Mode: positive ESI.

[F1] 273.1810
83.0857; 20.6 <C6H11+> / 86.0601; 16.6 <C4H8NO+>
100.0757; 5.4 <C5H10NO+> / 100.1121; 36.6 <C6H14N+>
114.0550; 12.1 <C5H8NO2+> / 114.0913; 7.6 <C6H12NO+>
127.1230; 6.7 <C7H15N2+> / 128.0706; 9.7 <C6H10NO2+>
128.1070; 40.2 <C7H14NO+> / 142.1227; 51.2 <C8H16NO+>
159.1493; 12.5 <C8H19N2O+> / 170.1176; 21.5 <C9H16NO2+>
196.1332; 22.2 <C11H18NO2+ (loss of C2H7NO2)> / 213.1598; 54.1 <C11H21N2O2+ (loss of C2H4O2)>
227.1755; 6.4 <C12H23N2O2+ (loss of CH2O2)> / 241.1547; 10.0 <C12H21N2O3+ (loss of CH4O)>
255.1704; 100.0 <C13H23N2O3+ (loss of H2O)> / 273.1811; 31.8 <precursor>
ID: Ion C13H25N2O4+, likely [M+H]+ of C13H24N2O4; structure open. tR 3.6 min.
Possible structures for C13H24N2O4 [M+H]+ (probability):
CC(=O)NCCCCCCNC(=O)CCCC(=O)O (in silico) 0.10
other 0.90

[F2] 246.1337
83.0492; 3.3 / 86.0601; 100.0 <C4H8NO+>
100.0756; 3.2 / 101.0597; 21.9 <C5H9O2+>
111.0440; 13.6 <C6H7O2+> / 114.0913; 2.8
115.0753; 4.2 <C6H11O2+> / 118.0862; 4.1 <C5H12NO2+>
129.0545; 3.5 / 143.0703; 4.1 <C7H11O3+>
150.0913; 31.8 <C9H12NO+ (loss of C2H8O4)> / 152.1069; 9.7 <C9H14NO+ (loss of C2H6O4)>
178.0862; 59.0 <C10H12NO2+ (loss of CH8O3)> / 196.0967; 17.1 <C10H14NO3+ (loss of CH6O2)>
200.1280; 8.1 <C10H18NO3+ (loss of CH2O2)> / 214.1074; 4.3 <C10H16NO4+ (loss of CH4O)>
228.1231; 22.4 <C11H18NO4+ (loss of H2O)> / 246.1325; 9.3 <precursor>
ID: Ion C11H20NO5+, likely [M+H]+ of C11H19NO5; structure open. Class: Carboxylic acids and derivatives. tR 3.7 min.
Possible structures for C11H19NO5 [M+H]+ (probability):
6-[(4-methoxy-4-oxobutyl)amino]-6-oxohexanoic acid, COC(=O)CCCNC(=O)CCCCC(=O)O 0.17
other 0.83

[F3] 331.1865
86.0602; 100.0 <C4H8NO+> / 100.0393; 12.6 <C4H6NO2+>
100.1121; 8.3 <C6H14N+> / 101.0598; 14.2 <C5H9O2+>
114.0551; 8.9 <C5H8NO2+> / 114.0914; 19.3 <C6H12NO+>
150.0914; 26.0 <C9H12NO+> / 152.1071; 7.9 <C9H14NO+>
178.0863; 48.5 <C10H12NO2+> / 182.1177; 23.0 <C10H16NO2+>
196.0969; 15.1 <C10H14NO3+> / 196.1332; 15.8 <C11H18NO2+>
200.1282; 14.9 <C10H18NO3+> / 214.1078; 9.9 <C10H16NO4+>
228.1232; 27.5 <C11H18NO4+> / 295.1657; 22.6 <C15H23N2O4+ (loss of 2 H2O)>
313.1757; 16.9 <C15H25N2O5+ (loss of H2O)> / 331.1880; 12.1 <precursor>
ID: Ion C15H27N2O6+, likely [M+H]+ of C15H26N2O6; structure open. Class: Carboxylic acids and derivatives. tR 3.7 min.

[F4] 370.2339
98.0965; 9.0 <C6H12N+> / 100.1121; 15.1 <C6H14N+>
101.0598; 8.4 <C5H9O2+> / 114.0913; 10.2 <C6H12NO+>
126.0914; 23.8 <C7H12NO+> / 144.0656; 9.4 <C6H10NO3+>
156.0656; 13.6 <C7H10NO3+> / 208.1333; 8.3 <C12H18NO2+>
226.1439; 100.0 <C12H20NO3+> / 243.1703; 24.0 <C12H23N2O3+>
289.1068; 9.2 / 317.1016; 8.6
317.1377; 9.1 / 335.1125; 18.9
335.1488; 11.2 / 353.1244; 15.5
353.2059; 57.5 / 370.2305; 20.4 <precursor>
ID: The ion is C18H32N3O5+. tR 3.5 min.

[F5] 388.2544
87.0442; 3.8 / 89.0598; 100.0 <C4H9O2+>
133.0860; 70.2 <C6H13O3+> / 177.1122; 19.4 <C8H17O4+>
221.1384; 2.7 / 226.1439; 3.5
283.1754; 3.3 / 327.2017; 2.8
335.1126; 2.2 / 353.1233; 2.5
353.2082; 3.1 / 370.2335; 2.2
371.2276; 28.2 <C16H35O9+ (loss of NH3)>
ID: Octaethylene glycol, OCCOCCOCCOCCOCCOCCOCCOCCO; C16H34O9, [M+NH4]+. No standard was run. Class: Organooxygen compounds. tR 3.6 min.
Possible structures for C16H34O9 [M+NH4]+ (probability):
Octaethylene glycol, OCCOCCOCCOCCOCCOCCOCCOCCO 0.90
other 0.10

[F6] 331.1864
86.0601; 100.0 <C4H8NO+> / 100.0757; 7.5 <C5H10NO+>
101.0597; 15.1 <C5H9O2+> / 111.0440; 4.2 <C6H7O2+>
114.0914; 33.4 <C6H12NO+> / 150.0914; 27.3 <C9H12NO+>
152.1070; 8.3 <C9H14NO+> / 178.0863; 51.4 <C10H12NO2+>
182.0812; 12.1 <C9H12NO3+> / 196.0968; 14.9 <C10H14NO3+>
200.0917; 10.2 <C9H14NO4+> / 200.1281; 4.2 <C10H18NO3+>
214.1076; 8.0 <C10H16NO4+> / 214.1432; 4.9 <C11H20NO3+>
228.1232; 27.4 <C11H18NO4+> / 242.1387; 4.0
313.1771; 5.3 / 331.1873; 25.7 <precursor>
ID: Ion C15H27N2O6+, likely [M+H]+ of C15H26N2O6; structure open. Class: Carboxylic acids and derivatives. tR 3.5 min.
Possible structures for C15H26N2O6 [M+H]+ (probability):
O=C(O)CCCNC(=O)CCCCCC(=O)NCCCC(=O)O 0.10
other 0.90

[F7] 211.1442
82.0652; 2.0 / 84.0809; 100.0 <C5H10N+>
99.0440; 2.4 / 100.0757; 12.9 <C5H10NO+>
110.0600; 9.3 <C6H8NO+> / 111.0441; 8.0 <C6H7O2+>
128.0706; 19.9 <C6H10NO2+ (loss of C5H9N)> / 152.1070; 6.9 <C9H14NO+ (loss of C2H5NO)>
166.1227; 67.3 <C10H16NO+ (loss of CH3NO)> / 194.1176; 98.2 <C11H16NO2+ (loss of NH3)>
ID: The ion is C11H19N2O2+. tR 3.6 min.

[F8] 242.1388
83.0493; 2.8 / 96.0808; 6.5 <C6H10N+>
100.0757; 12.8 <C5H10NO+> / 111.0441; 4.4 <C6H7O2+>
114.0914; 100.0 <C6H12NO+> / 115.0753; 2.7
128.0706; 2.5 / 129.0546; 2.4
166.1226; 3.9 / 182.1174; 2.6
192.1018; 2.3 / 206.1174; 2.2
210.1125; 13.6 <C11H16NO3+ (loss of CH4O)> / 214.1439; 11.2 <C11H20NO3+ (loss of CO)>
224.0921; 3.2 / 224.1278; 4.5 <C12H18NO3+ (loss of H2O)>
242.1371; 15.2 <precursor>
ID: The ion is C12H20NO4+. tR 3.6 min.

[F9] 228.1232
83.0857; 4.6 <C6H11+> / 86.0602; 26.0 <C4H8NO+>
100.0758; 18.8 <C5H10NO+> / 100.1121; 100.0 <C6H14N+>
101.0598; 11.7 <C5H9O2+> / 101.1154; 87.6
111.0441; 5.2 <C6H7O2+> / 112.0758; 9.7 <C6H10NO+>
150.0915; 22.0 <C9H12NO+ (loss of C2H6O3)> / 152.1071; 3.8
168.1020; 4.1 <C9H14NO2+ (loss of C2H4O2)> / 178.0864; 18.9 <C10H12NO2+ (loss of CH6O2)>
182.1177; 10.2 <C10H16NO2+ (loss of CH2O2)> / 200.1283; 6.3 <C10H18NO3+ (loss of CO)>
210.1127; 19.0 <C11H16NO3+ (loss of H2O)> / 210.1683; 51.1
211.1159; 3.8 / 228.1227; 9.5 <precursor>
ID: The ion is C11H18NO4+. tR 3.5 min.

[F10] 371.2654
89.0598; 100.0 / 100.1121; 14.9 <C6H14N+>
111.0441; 9.1 <C6H7O2+> / 128.0706; 17.5 <C6H10NO2+>
133.0860; 58.0 / 177.1122; 12.1
182.1540; 19.4 <C11H20NO+> / 209.1649; 12.1 <C12H21N2O+>
210.1490; 90.7 <C12H20NO2+> / 227.1477; 9.2
227.1758; 23.3 <C12H23N2O2+> / 228.1597; 6.8 <C12H22NO3+>
244.2019; 17.3 <C12H26N3O2+> / 336.2287; 7.6 <C18H30N3O3+ (loss of H2O + NH3)>
337.2123; 28.0 / 340.2600; 8.6
354.2422; 31.4 / 371.2684; 21.6 <precursor>
ID: Ion C18H35N4O4+, likely [M+H]+ of C18H34N4O4; structure open. tR 3.7 min.
Possible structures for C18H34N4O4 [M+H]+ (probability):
N'-[6-[(6-amino-6-oxohexanoyl)amino]hexyl]hexanediamide, NC(=O)CCCCC(=O)NCCCCCCNC(=O)CCCCC(N)=O 0.49
other 0.51

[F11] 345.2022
86.0602; 58.1 <C4H8NO+> / 96.0808; 3.3
100.0757; 68.3 <C5H10NO+> / 101.0597; 5.0 <C5H9O2+>
111.0441; 3.4 / 114.0914; 100.0 <C6H12NO+>
150.0914; 6.6 <C9H12NO+> / 178.0863; 11.6 <C10H12NO2+>
192.1015; 3.1 / 196.0970; 4.6 <C10H14NO3+>
200.1284; 3.8 / 214.1077; 5.5 <C10H16NO4+>
214.1435; 4.1 <C11H20NO3+> / 224.1282; 4.0
228.1234; 6.2 <C11H18NO4+> / 242.1388; 12.2 <C12H20NO4+>
327.1915; 3.2 / 345.2037; 27.0 <precursor>
ID: Ion C16H29N2O6+, likely [M+H]+ of C16H28N2O6; structure open. Class: Carboxylic acids and derivatives. tR 3.6 min.
Possible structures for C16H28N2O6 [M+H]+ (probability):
O=C(O)CCCNC(=O)CCCCCCC(=O)NCCCC(=O)O 0.15
O=C(O)CCCCCNC(=O)CCCCC(=O)NCCCC(=O)O (in silico) 0.14
other 0.71

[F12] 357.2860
96.0807; 10.9 <C6H10N+> / 113.1072; 4.6 <C6H13N2+>
114.0913; 14.7 <C6H12NO+> / 209.1647; 31.4 <C12H21N2O+>
226.1913; 4.0 / 227.1753; 15.2 <C12H23N2O2+>
322.2489; 72.2 <C18H32N3O2+ (loss of H2O + NH3)> / 340.2594; 100.0 <C18H34N3O3+ (loss of NH3)>
ID: The ion is C18H37N4O3+. tR 3.7 min.
Possible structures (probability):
O=C1CCCCCNC(=O)CCCCCNC(=O)CCCCCN1 as [M+NH4]+ 0.22
NCCCCCC(=O)NCCCCCC(=O)NCCCCCC(N)=O as [M+H]+ (in silico) 0.05
other 0.73

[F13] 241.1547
79.0544; 12.1 <C6H7+> / 83.0857; 11.1 <C6H11+>
96.0808; 15.3 <C6H10N+> / 97.0648; 12.1 <C6H9O+>
100.0757; 11.0 <C5H10NO+> / 100.1121; 77.3 <C6H14N+>
111.0441; 9.0 <C6H7O2+> / 114.0914; 35.8 <C6H12NO+>
126.0550; 8.7 <C6H8NO2+> / 127.1230; 92.9 <C7H15N2+>
128.0706; 24.5 <C6H10NO2+> / 177.0910; 7.5 <C11H13O2+ (loss of CH8N2O)>
195.1495; 11.8 <C11H19N2O+ (loss of CH2O2)> / 196.1333; 15.9 <C11H18NO2+ (loss of CH3NO)>
213.1598; 23.6 <C11H21N2O2+ (loss of CO)> / 223.1454; 21.8
224.1283; 38.9 <C12H18NO3+ (loss of NH3)> / 241.1548; 100.0 <precursor>
ID: The ion is C12H21N2O3+. tR 3.5 min.

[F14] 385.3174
100.1122; 45.7 <C6H14N+> / 114.0551; 4.5 <C5H8NO2+>
114.0915; 7.3 <C6H12NO+> / 128.0707; 5.6 <C6H10NO2+>
142.0865; 4.6 <C7H12NO2+> / 142.1228; 20.2 <C8H16NO+>
159.1493; 3.8 <C8H19N2O+> / 196.1334; 11.2 <C11H18NO2+>
209.1650; 13.5 <C12H21N2O+> / 210.1491; 16.1 <C12H20NO2+>
227.1756; 8.8 <C12H23N2O2+> / 228.1597; 5.9 <C12H22NO3+>
241.1549; 12.7 <C12H21N2O3+> / 258.1817; 4.7 <C12H24N3O3+>
269.1862; 6.3 <C14H25N2O3+> / 367.3080; 4.0 <C20H39N4O2+ (loss of H2O)>
368.2184; 6.7 / 385.3181; 100.0 <precursor>
ID: Ion C20H41N4O3+, likely [M+H]+ of C20H40N4O3; structure open. Class: Carboxylic acids and derivatives. tR 3.5 min.
Possible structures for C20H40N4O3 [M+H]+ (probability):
CC(=O)NCCCCCCNC(=O)CCCCC(=O)NCCCCCCN (in silico) 0.19
other 0.81

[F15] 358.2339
86.0601; 17.7 <C4H8NO+> / 100.0757; 54.4 <C5H10NO+>
100.1120; 100.0 <C6H14N+> / 114.0550; 34.7 <C5H8NO2+>
114.0914; 20.8 <C6H12NO+> / 115.0753; 16.5 <C6H11O2+>
192.1019; 28.7 <C11H14NO2+> / 196.1332; 86.3 <C11H18NO2+>
209.1649; 32.0 <C12H21N2O+> / 210.1130; 12.2 <C11H16NO3+>
210.1488; 24.4 <C12H20NO2+> / 213.1598; 11.4 <C11H21N2O2+>
227.1755; 18.7 <C12H23N2O2+> / 242.1387; 14.5 <C12H20NO4+>
323.1965; 44.1 <C17H27N2O4+ (loss of H2O + NH3)> / 340.2234; 13.8 <C17H30N3O4+ (loss of H2O)>
341.2072; 13.4 <C17H29N2O5+ (loss of NH3)> / 358.2350; 14.1 <precursor>
ID: Ion C17H32N3O5+, likely [M+H]+ of C17H31N3O5; structure open. tR 3.6 min.

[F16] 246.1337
83.0493; 2.7 / 86.0601; 100.0 <C4H8NO+>
98.0964; 2.6 / 100.0757; 6.8 <C5H10NO+>
101.0597; 31.5 <C5H9O2+> / 111.0441; 10.0 <C6H7O2+>
118.0862; 5.5 <C5H12NO2+> / 129.0546; 4.6 <C6H9O3+>
150.0914; 39.5 <C9H12NO+ (loss of C2H8O4)> / 152.1070; 11.7 <C9H14NO+ (loss of C2H6O4)>
168.1019; 3.3 / 178.0862; 74.9 <C10H12NO2+ (loss of CH8O3)>
196.0968; 20.9 <C10H14NO3+ (loss of CH6O2)> / 200.1281; 12.3 <C10H18NO3+ (loss of CH2O2)>
214.1074; 2.9 / 228.1231; 30.1 <C11H18NO4+ (loss of H2O)>
ID: Ion C11H20NO5+, likely [M+H]+ of C11H19NO5; structure open. Class: Carboxylic acids and derivatives. tR 3.6 min.
Possible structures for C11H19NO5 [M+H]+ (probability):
6-[(4-methoxy-4-oxobutyl)amino]-6-oxohexanoic acid, COC(=O)CCCNC(=O)CCCCC(=O)O 0.17
other 0.83

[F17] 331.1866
86.0601; 100.0 <C4H8NO+> / 86.0964; 3.1
87.0441; 2.9 / 100.0757; 12.0 <C5H10NO+>
101.0597; 14.5 <C5H9O2+> / 111.0440; 3.2
150.0914; 27.9 <C9H12NO+> / 152.1070; 8.1 <C9H14NO+>
178.0862; 51.0 <C10H12NO2+> / 186.1125; 2.9
196.0968; 15.9 <C10H14NO3+> / 196.1331; 4.1 <C11H18NO2+>
200.1280; 4.9 <C10H18NO3+> / 214.1076; 8.8 <C10H16NO4+>
214.1432; 5.9 <C11H20NO3+> / 228.1231; 28.0 <C11H18NO4+>
313.1765; 3.0 / 331.1876; 19.5 <precursor>
ID: Ion C15H27N2O6+, likely [M+H]+ of C15H26N2O6; structure open. tR 3.6 min.
Possible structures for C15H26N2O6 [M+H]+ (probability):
O=C(O)CCCNC(=O)CCCCCC(=O)NCCCC(=O)O 0.10
other 0.90

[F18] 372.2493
96.0807; 9.1 <C6H10N+> / 99.0440; 11.9 <C5H7O2+>
100.1120; 26.5 <C6H14N+> / 111.0440; 8.4 <C6H7O2+>
114.0913; 100.0 <C6H12NO+> / 128.0706; 15.4 <C6H10NO2+>
182.1539; 20.4 <C11H20NO+> / 209.1648; 7.7 <C12H21N2O+>
210.1489; 77.1 <C12H20NO2+> / 224.1282; 11.8 <C12H18NO3+>
227.1754; 11.4 <C12H23N2O2+> / 228.1596; 15.8 <C12H22NO3+>
241.1546; 16.8 <C12H21N2O3+> / 337.1283; 7.6
337.2116; 21.8 <C18H29N2O4+ (loss of H2O + NH3)> / 354.2386; 17.8 <C18H32N3O4+ (loss of H2O)>
355.2210; 11.6 / 372.2484; 25.3 <precursor>
ID: Ion C18H34N3O5+, likely [M+H]+ of C18H33N3O5; structure open. tR 3.7 min.

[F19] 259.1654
100.0757; 100.0 <C5H10NO+> / 111.0441; 6.0 <C6H7O2+>
114.0914; 2.5 / 115.0754; 24.6 <C6H11O2+>
128.0706; 12.2 <C6H10NO2+> / 132.1020; 6.3 <C6H14NO2+>
164.1071; 14.1 <C10H14NO+ (loss of C2H9NO3)> / 166.1228; 5.3 <C10H16NO+ (loss of C2H7NO3)>
192.1019; 50.7 <C11H14NO2+ (loss of CH9NO2)> / 210.1126; 29.0 <C11H16NO3+ (loss of CH7NO)>
214.1438; 15.6 <C11H20NO3+ (loss of CH3NO)> / 242.1388; 50.2 <C12H20NO4+ (loss of NH3)>
259.1648; 11.6 <precursor>
ID: Ion C12H23N2O4+, likely [M+H]+ of C12H22N2O4; structure open. tR 3.6 min.

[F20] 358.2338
86.0602; 10.5 <C4H8NO+> / 100.0757; 14.8 <C5H10NO+>
100.1121; 29.2 <C6H14N+> / 103.0390; 8.6 <C4H7O3+>
114.0550; 40.5 <C5H8NO2+> / 114.0914; 14.2 <C6H12NO+>
128.0706; 8.6 <C6H10NO2+> / 168.1383; 8.8 <C10H18NO+>
182.1540; 10.7 <C11H20NO+> / 196.1332; 100.0 <C11H18NO2+>
210.1489; 28.3 <C12H20NO2+> / 213.1598; 12.5 <C11H21N2O2+>
214.1438; 9.7 <C11H20NO3+> / 231.1704; 9.9 <C11H23N2O3+>
323.1967; 53.8 <C17H27N2O4+ (loss of H2O + NH3)> / 340.2234; 15.2 <C17H30N3O4+ (loss of H2O)>
341.2087; 15.1 / 358.2334; 13.0 <precursor>
ID: Ion C17H32N3O5+, likely [M+H]+ of C17H31N3O5; structure open. tR 3.5 min.

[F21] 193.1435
81.0700; 4.6 <C6H9+> / 91.0542; 4.6 <C7H7+>
99.0805; 8.6 <C6H11O+ (loss of C3H10O3)> / 105.0700; 6.1 <C8H9+ (loss of CH12O4)>
117.0547; 3.2 / 117.0911; 100.0 <C6H13O2+ (loss of C3H8O2)>
119.0493; 14.3 / 119.0855; 7.5
120.0525; 27.1 / 133.0650; 4.4
133.1010; 4.5 / 135.1007; 3.5
147.0804; 7.2 / 147.1171; 3.4
151.0872; 9.2 / 175.0758; 3.3
175.0880; 3.2 / 193.1429; 33.6 <precursor>
ID: Ion C9H21O4+, likely [M+H]+ of C9H20O4; structure open. tR 3.5 min.
Possible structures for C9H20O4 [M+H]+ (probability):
3-[3-(3-hydroxypropoxy)propoxy]propan-1-ol, OCCCOCCCOCCCO 0.06
1-[2-(2-hydroxypropoxy)propoxy]propan-2-ol, CC(O)COCC(C)OCC(C)O 0.06
2-[2-(2-hydroxypropoxy)propoxy]propan-1-ol, CC(O)COC(C)COC(C)CO 0.04
2-[1-(2-hydroxypropoxy)propan-2-yloxy]propan-1-ol, CC(O)COCC(C)OC(C)CO 0.04
other 0.80

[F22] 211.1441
82.0652; 2.0 / 84.0809; 100.0 <C5H10N+>
100.0756; 12.9 <C5H10NO+> / 110.0600; 8.2 <C6H8NO+>
111.0440; 7.7 <C6H7O2+> / 128.0705; 19.8 <C6H10NO2+ (loss of C5H9N)>
152.1070; 8.7 <C9H14NO+ (loss of C2H5NO)> / 166.1227; 62.7 <C10H16NO+ (loss of CH3NO)>
176.1069; 2.5 / 194.1175; 91.8 <C11H16NO2+ (loss of NH3)>
211.1441; 6.4 <precursor>
ID: Ion C11H19N2O2+, likely [M+H]+ of C11H18N2O2; structure open. tR 3.7 min.

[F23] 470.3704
83.0857; 1.6 <C6H11+> / 100.1121; 31.0 <C6H14N+>
111.0441; 1.6 <C6H7O2+> / 128.0707; 3.1 <C6H10NO2+>
182.1540; 4.8 <C11H20NO+> / 209.1649; 18.4 <C12H21N2O+>
210.1489; 22.0 <C12H20NO2+> / 226.1915; 3.2 <C12H24N3O+>
227.1755; 6.4 <C12H23N2O2+> / 244.2021; 6.2 <C12H26N3O2+>
326.2803; 3.4 <C18H36N3O2+> / 336.2282; 3.0
337.2126; 2.0 / 343.3070; 6.8 <C18H39N4O2+>
435.3332; 3.1 <C24H43N4O3+ (loss of H2O + NH3)> / 452.3596; 3.0 <C24H46N5O3+ (loss of H2O)>
453.3438; 10.5 <C24H45N4O4+ (loss of NH3)> / 470.3704; 100.0 <precursor>
ID: Ion C24H48N5O4+, likely [M+H]+ of C24H47N5O4; structure open. tR 3.5 min.

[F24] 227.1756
83.0856; 3.9 / 96.0808; 6.0 <C6H10N+>
100.1120; 100.0 <C6H14N+> / 114.0550; 6.7 <C5H8NO2+>
182.1176; 4.4 <C10H16NO2+ (loss of C2H7N)> / 209.1648; 29.8 <C12H21N2O+ (loss of H2O)>
210.1124; 9.1 / 227.1754; 46.0 <precursor>
ID: The ion is C12H23N2O2+. tR 3.6 min.

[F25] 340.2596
96.0807; 23.4 <C6H10N+> / 113.1073; 11.1 <C6H13N2+>
114.0913; 25.5 <C6H12NO+> / 209.1648; 57.1 <C12H21N2O+>
226.1914; 7.0 <C12H24N3O+> / 227.1754; 25.4 <C12H23N2O2+>
228.1596; 2.5 / 322.2490; 100.0 <C18H32N3O2+ (loss of H2O)>
340.2595; 91.8 <precursor>
ID: The ion is C18H34N3O3+. Class: Lactams. tR 3.7 min.

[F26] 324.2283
82.0653; 10.7 <C5H8N+> / 98.0601; 2.2
98.0965; 3.1 / 100.0757; 3.0
110.0601; 72.2 <C6H8NO+> / 111.0440; 2.5
112.0757; 2.6 / 114.0914; 8.4 <C6H12NO+>
128.0707; 4.3 <C6H10NO2+> / 138.1277; 3.0
180.1055; 2.4 / 180.1383; 100.0 <C11H18NO+>
197.1648; 15.3 <C11H21N2O+> / 241.1547; 4.6 <C12H21N2O3+ (loss of C5H9N)>
306.1348; 4.0 / 307.1296; 3.4
307.2017; 48.8 <C17H27N2O3+ (loss of NH3)> / 324.2242; 25.0
ID: The ion is C17H30N3O3+. tR 3.6 min.

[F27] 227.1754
83.0857; 4.5 <C6H11+> / 100.1120; 100.0 <C6H14N+>
209.1648; 29.4 <C12H21N2O+ (loss of H2O)> / 227.1754; 46.4 <precursor>
ID: The ion is C12H23N2O2+. tR 3.7 min.

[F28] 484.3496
100.1121; 28.8 <C6H14N+> / 111.0440; 8.1 <C6H7O2+>
114.0914; 67.9 <C6H12NO+> / 128.0706; 14.8 <C6H10NO2+>
182.1540; 15.2 <C11H20NO+> / 209.1649; 15.9 <C12H21N2O+>
210.1490; 74.8 <C12H20NO2+> / 223.1444; 8.3 <C12H19N2O2+>
227.1756; 15.6 <C12H23N2O2+> / 241.1547; 16.0 <C12H21N2O3+>
244.2023; 13.8 <C12H26N3O2+> / 337.2124; 19.1 <C18H29N2O4+>
354.2389; 18.2 <C18H32N3O4+> / 357.2865; 10.5 <C18H37N4O3+>
449.1490; 9.6 / 466.3397; 27.5 <C24H44N5O4+ (loss of H2O)>
467.3233; 22.3 <C24H43N4O5+ (loss of NH3)> / 484.3493; 100.0 <precursor>
ID: Ion C24H46N5O5+, likely [M+H]+ of C24H45N5O5; structure open. tR 3.5 min.

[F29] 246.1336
86.0601; 100.0 <C4H8NO+> / 100.0393; 8.3 <C4H6NO2+>
104.0706; 6.5 <C4H10NO2+> / 111.0441; 19.7 <C6H7O2+>
114.0914; 41.2 <C6H12NO+> / 115.0389; 13.3 <C5H7O3+>
115.0753; 11.2 <C6H11O2+> / 129.0546; 6.9 <C6H9O3+>
143.0703; 8.7 <C7H11O3+> / 150.0914; 10.3 <C9H12NO+ (loss of C2H8O4)>
161.0809; 7.2 <C7H13O4+ (loss of C4H7NO)> / 168.1020; 6.5 <C9H14NO2+ (loss of C2H6O3)>
178.0863; 17.1 <C10H12NO2+ (loss of CH8O3)> / 184.1332; 4.7 <C10H18NO2+ (loss of CH2O3)>
186.1125; 4.8 <C9H16NO3+ (loss of C2H4O2)> / 196.0968; 11.2 <C10H14NO3+ (loss of CH6O2)>
214.1074; 19.0 <C10H16NO4+ (loss of CH4O)> / 246.1308; 8.3 <precursor>
ID: Ion C11H20NO5+, likely [M+H]+ of C11H19NO5; structure open. Class: Carboxylic acids and derivatives. tR 3.7 min.
Possible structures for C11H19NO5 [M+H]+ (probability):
O=C(O)CCCCCC(=O)NCCCC(=O)O (in silico) 0.20
other 0.80

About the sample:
Source given for the study: environmental samples
Instrument: Q Exactive
Study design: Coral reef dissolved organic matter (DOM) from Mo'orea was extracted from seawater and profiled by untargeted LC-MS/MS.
Method: Q Exactive LC-MS/MS, PPL extract
Material: seawater DOM (PPL extract)
Setting: coral reef, Mo'orea
Dataset: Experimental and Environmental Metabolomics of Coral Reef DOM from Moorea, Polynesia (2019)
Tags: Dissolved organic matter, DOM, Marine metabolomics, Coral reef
